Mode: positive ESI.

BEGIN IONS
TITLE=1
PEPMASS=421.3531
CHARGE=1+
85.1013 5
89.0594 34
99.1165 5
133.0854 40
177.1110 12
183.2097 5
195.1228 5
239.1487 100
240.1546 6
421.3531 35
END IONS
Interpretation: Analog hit: Laureth-5 | CCCCCCCCCCCCOCCOCCOCCOCCOCCO | [M+H]+ | delta +14.0157 | +CH2. Likely C23H48O6, observed as [M+H]+. Likely change: one more CH2 (methylated form or homolog). Eluted at 6.7 min.
Peak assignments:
85.1013 = C6H13+
99.1165 = C7H15+
183.2097 = C13H27+
195.1228 = C8H19O5+
239.1487 = C10H23O6+
421.3531 = C23H49O6+ precursor

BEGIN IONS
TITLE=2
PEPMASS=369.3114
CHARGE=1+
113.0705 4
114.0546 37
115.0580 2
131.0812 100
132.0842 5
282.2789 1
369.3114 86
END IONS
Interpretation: Tentative composition C21H41N2O3+. Eluted at 6.7 min.
Peak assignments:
113.0705 = C5H9N2O+
114.0546 = C5H8NO2+
131.0812 = C5H11N2O2+
369.3114 = C21H41N2O3+ precursor

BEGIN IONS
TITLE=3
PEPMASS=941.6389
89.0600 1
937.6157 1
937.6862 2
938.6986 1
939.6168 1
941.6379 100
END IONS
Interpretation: Unknown. Eluted at 6.9 min.

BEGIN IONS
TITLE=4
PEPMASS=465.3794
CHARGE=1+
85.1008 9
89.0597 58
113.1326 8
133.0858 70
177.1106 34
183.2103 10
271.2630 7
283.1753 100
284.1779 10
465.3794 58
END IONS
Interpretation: C25H53O7+; most likely C25H52O7 as [M+H]+. No structure assigned. Eluted at 6.6 min.
Peak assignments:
85.1008 = C6H13+
113.1326 = C8H17+
183.2103 = C13H27+
271.2630 = C17H35O2+
283.1753 = C12H27O7+
465.3794 = C25H53O7+ precursor
Chance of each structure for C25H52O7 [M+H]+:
CCCCCCCCCCCCCOCCOCCOCCOCCOCCOCCO (0.34)
CC(C)CCCCCCCCCCOCCOCCOCCOCCOCCOCCO (0.13)
other (0.53)

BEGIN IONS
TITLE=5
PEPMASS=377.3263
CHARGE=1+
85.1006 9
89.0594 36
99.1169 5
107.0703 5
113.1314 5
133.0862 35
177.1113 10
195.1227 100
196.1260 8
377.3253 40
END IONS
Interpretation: C21H45O5+; most likely C21H44O5 as [M+H]+. No structure assigned. Class: Organooxygen compounds. Eluted at 6.6 min.
Peak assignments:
85.1006 = C6H13+
99.1169 = C7H15+
107.0703 = C4H11O3+
113.1314 = C8H17+
195.1227 = C8H19O5+
377.3253 = C21H45O5+ precursor
Chance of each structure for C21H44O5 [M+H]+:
2-[2-[2-(2-tridecoxyethoxy)ethoxy]ethoxy]ethanol, CCCCCCCCCCCCCOCCOCCOCCOCCO (0.43)
2-[2-[2-[2-(11-methyldodecoxy)ethoxy]ethoxy]ethoxy]ethanol, CC(C)CCCCCCCCCCOCCOCCOCCOCCO (0.05)
other (0.52)

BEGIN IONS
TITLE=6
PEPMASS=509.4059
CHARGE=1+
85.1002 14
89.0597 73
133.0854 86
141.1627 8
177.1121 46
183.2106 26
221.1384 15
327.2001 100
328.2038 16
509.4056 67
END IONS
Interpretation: C27H57O8+; most likely C27H56O8 as [M+H]+. No structure assigned. Eluted at 6.7 min.
Peak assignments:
85.1002 = C6H13+
141.1627 = C10H21+
183.2106 = C13H27+
327.2001 = C14H31O8+
509.4056 = C27H57O8+ precursor
Chance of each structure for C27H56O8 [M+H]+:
CCCCCCCCCCCCCOCCOCCOCCOCCOCCOCCOCCO (0.27)
CC(C)CCCCCCCCCCOCCOCCOCCOCCOCCOCCOCCO (0.11)
other (0.62)

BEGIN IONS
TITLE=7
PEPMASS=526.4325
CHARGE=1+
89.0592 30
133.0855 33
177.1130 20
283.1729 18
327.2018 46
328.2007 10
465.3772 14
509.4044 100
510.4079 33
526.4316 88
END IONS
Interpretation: C27H60NO8+; most likely C27H56O8 as [M+NH4]+. No structure assigned. Class: Organooxygen compounds. Eluted at 6.6 min.
Peak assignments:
465.3772 = C25H53O7+
509.4044 = C27H57O8+
526.4316 = C27H60NO8+ precursor
Chance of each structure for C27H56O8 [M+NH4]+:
CCCCCCCCCCCCCOCCOCCOCCOCCOCCOCCOCCO (0.23)
CC(C)CCCCCCCCCCOCCOCCOCCOCCOCCOCCOCCO (0.16)
other (0.61)

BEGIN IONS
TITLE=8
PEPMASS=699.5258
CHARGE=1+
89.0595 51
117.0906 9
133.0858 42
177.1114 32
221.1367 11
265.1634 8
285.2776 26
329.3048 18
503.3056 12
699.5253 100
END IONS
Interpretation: C36H75O12+; most likely C36H74O12 as [M+H]+. No structure assigned. Class: Organooxygen compounds. Eluted at 7.0 min.
Peak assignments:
89.0595 = C4H9O2+
117.0906 = C6H13O2+
133.0858 = C6H13O3+
177.1114 = C8H17O4+
221.1367 = C10H21O5+
265.1634 = C12H25O6+
285.2776 = C18H37O2+
329.3048 = C20H41O3+
503.3056 = C22H47O12+
699.5253 = C36H75O12+ precursor
Chance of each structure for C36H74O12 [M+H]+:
CCCCCCCCCCCCCCOCCOCCOCCOCCOCCOCCOCCOCCOCCOCCOCCO (0.47)
other (0.53)

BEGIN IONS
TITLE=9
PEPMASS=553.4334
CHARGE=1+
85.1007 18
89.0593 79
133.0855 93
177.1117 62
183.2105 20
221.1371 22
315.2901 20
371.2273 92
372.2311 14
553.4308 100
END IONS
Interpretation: C29H61O9+; most likely C29H60O9 as [M+H]+. No structure assigned. Class: Organooxygen compounds. Eluted at 6.6 min.
Peak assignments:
85.1007 = C6H13+
89.0593 = C4H9O2+
133.0855 = C6H13O3+
177.1117 = C8H17O4+
183.2105 = C13H27+
221.1371 = C10H21O5+
371.2273 = C16H35O9+
553.4308 = C29H61O9+ precursor
Chance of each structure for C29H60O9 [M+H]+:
CCCCCCCCCCCCCOCCOCCOCCOCCOCCOCCOCCOCCO (0.36)
CC(C)CCCCCCCCCCOCCOCCOCCOCCOCCOCCOCCOCCO (0.05)
other (0.59)

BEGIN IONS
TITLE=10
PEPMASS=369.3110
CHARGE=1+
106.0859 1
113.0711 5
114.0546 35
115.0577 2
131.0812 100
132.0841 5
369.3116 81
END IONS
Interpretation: Tentative composition C21H41N2O3+. Eluted at 6.7 min.
Peak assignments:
113.0711 = C5H9N2O+
114.0546 = C5H8NO2+
131.0812 = C5H11N2O2+
369.3116 = C21H41N2O3+ precursor

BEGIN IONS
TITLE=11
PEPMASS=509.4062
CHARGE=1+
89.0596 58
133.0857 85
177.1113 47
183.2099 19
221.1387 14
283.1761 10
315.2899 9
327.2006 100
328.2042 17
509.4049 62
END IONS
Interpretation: C27H57O8+; most likely C27H56O8 as [M+H]+. No structure assigned. Eluted at 6.6 min.
Peak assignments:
183.2099 = C13H27+
327.2006 = C14H31O8+
509.4049 = C27H57O8+ precursor
Chance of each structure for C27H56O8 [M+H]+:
CCCCCCCCCCCCCOCCOCCOCCOCCOCCOCCOCCO (0.27)
CC(C)CCCCCCCCCCOCCOCCOCCOCCOCCOCCOCCO (0.11)
other (0.62)

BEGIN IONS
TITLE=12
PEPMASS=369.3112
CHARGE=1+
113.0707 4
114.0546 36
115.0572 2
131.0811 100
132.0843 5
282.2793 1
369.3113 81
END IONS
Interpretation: Tentative composition C21H41N2O3+. Eluted at 6.7 min.
Peak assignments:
113.0707 = C5H9N2O+
114.0546 = C5H8NO2+
131.0811 = C5H11N2O2+
369.3113 = C21H41N2O3+ precursor
